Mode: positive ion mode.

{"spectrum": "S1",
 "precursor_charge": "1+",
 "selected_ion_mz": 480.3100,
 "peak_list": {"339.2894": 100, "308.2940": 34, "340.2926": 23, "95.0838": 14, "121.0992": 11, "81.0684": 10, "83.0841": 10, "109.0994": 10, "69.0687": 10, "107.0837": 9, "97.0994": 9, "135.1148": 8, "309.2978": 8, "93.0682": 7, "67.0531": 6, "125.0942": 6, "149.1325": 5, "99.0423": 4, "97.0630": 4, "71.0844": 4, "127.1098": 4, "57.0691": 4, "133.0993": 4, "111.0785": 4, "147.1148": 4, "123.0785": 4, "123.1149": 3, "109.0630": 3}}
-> LPE 18:1, C23H46NO7P, [M+H]+; lysophosphatidylethanolamine by its class-specific fragments. Double-bond position and branching are not determined. Retention 243 s.
Assigned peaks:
  m/z 339.2894 C21H39O3+ (C2H8NO4P lost)
  m/z 308.2940 C20H38NO+ (C3H9O6P lost)
  m/z 149.1325 C11H17+
  m/z 71.0844 C5H11+
  m/z 69.0687 C5H9+
  m/z 67.0531 C5H7+

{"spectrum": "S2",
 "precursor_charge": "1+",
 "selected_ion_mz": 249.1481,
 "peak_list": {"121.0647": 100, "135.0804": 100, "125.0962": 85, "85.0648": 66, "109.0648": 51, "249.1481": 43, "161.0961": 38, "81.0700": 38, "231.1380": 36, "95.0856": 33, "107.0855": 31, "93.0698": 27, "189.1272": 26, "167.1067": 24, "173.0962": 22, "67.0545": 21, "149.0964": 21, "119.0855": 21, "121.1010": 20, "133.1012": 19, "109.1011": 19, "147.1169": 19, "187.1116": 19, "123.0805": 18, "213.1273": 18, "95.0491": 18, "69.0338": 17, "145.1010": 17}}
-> Level 4: C15H21O3+. Retention 244 s.
Assigned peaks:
  m/z 249.1481 C15H21O3+ (precursor)
  m/z 231.1380 C15H19O2+ (H2O lost)
  m/z 213.1273 C15H17O+ (2 H2O lost)
  m/z 189.1272 C13H17O+ (C2H4O2 lost)
  m/z 187.1116 C13H15O+ (C2H6O2 lost)
  m/z 173.0962 C12H13O+ (C3H8O2 lost)
  m/z 167.1067 C10H15O2+ (C5H6O lost)
  m/z 161.0961 C11H13O+ (C4H8O2 lost)
  m/z 149.0964 C10H13O+ (C5H8O2 lost)
  m/z 147.1169 C11H15+ (C4H6O3 lost)
  m/z 145.1010 C11H13+ (C4H8O3 lost)
  m/z 135.0804 C9H11O+ (C6H10O2 lost)
  m/z 133.1012 C10H13+ (C5H8O3 lost)
  m/z 121.0647 C8H9O+ (C7H12O2 lost)
  m/z 119.0855 C9H11+ (C6H10O3 lost)
  m/z 109.1011 C8H13+ (C7H8O3 lost)
  m/z 109.0648 C7H9O+ (C8H12O2 lost)
  m/z 107.0855 C8H11+ (C7H10O3 lost)
  m/z 95.0856 C7H11+ (C8H10O3 lost)
  m/z 95.0491 C6H7O+ (C9H14O2 lost)
  m/z 93.0698 C7H9+ (C8H12O3 lost)
  m/z 85.0648 C5H9O+ (C10H12O2 lost)
  m/z 81.0700 C6H9+ (C9H12O3 lost)
  m/z 69.0338 C4H5O+ (C11H16O2 lost)
  m/z 67.0545 C5H7+ (C10H14O3 lost)

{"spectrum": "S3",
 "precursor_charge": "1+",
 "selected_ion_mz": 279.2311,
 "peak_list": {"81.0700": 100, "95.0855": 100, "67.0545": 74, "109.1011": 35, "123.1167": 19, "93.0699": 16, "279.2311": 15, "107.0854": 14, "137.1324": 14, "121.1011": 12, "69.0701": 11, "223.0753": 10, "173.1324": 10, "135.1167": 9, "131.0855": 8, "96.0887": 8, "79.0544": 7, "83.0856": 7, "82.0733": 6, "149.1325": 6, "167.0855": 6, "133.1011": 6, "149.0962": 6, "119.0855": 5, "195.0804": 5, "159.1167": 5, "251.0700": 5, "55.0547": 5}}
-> Ion formula C18H31O2+; adduct and structure open. Likely class: Fatty Acyls. Retention 244 s.
Assigned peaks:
  m/z 279.2311 C18H31O2+ (precursor)
  m/z 149.1325 C11H17+ (C7H14O2 lost)
  m/z 149.0962 C10H13O+ (C8H18O lost)
  m/z 137.1324 C10H17+ (C8H14O2 lost)
  m/z 135.1167 C10H15+ (C8H16O2 lost)
  m/z 133.1011 C10H13+ (C8H18O2 lost)
  m/z 131.0855 C10H11+ (C8H20O2 lost)
  m/z 123.1167 C9H15+ (C9H16O2 lost)
  m/z 119.0855 C9H11+ (C9H20O2 lost)
  m/z 109.1011 C8H13+ (C10H18O2 lost)
  m/z 107.0854 C8H11+ (C10H20O2 lost)
  m/z 95.0855 C7H11+ (C11H20O2 lost)
  m/z 93.0699 C7H9+ (C11H22O2 lost)
  m/z 83.0856 C6H11+ (C12H20O2 lost)
  m/z 81.0700 C6H9+ (C12H22O2 lost)
  m/z 79.0544 C6H7+
  m/z 69.0701 C5H9+
  m/z 67.0545 C5H7+
  m/z 55.0547 C4H7+

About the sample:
Sample origin: Homo sapiens
Acquired on: Q Exactive
This injection: material: oral cavity swab; extract: ethanol-water (9:1); time: day 8; method: C18 reverse phase, positive ESI, Q Exactive
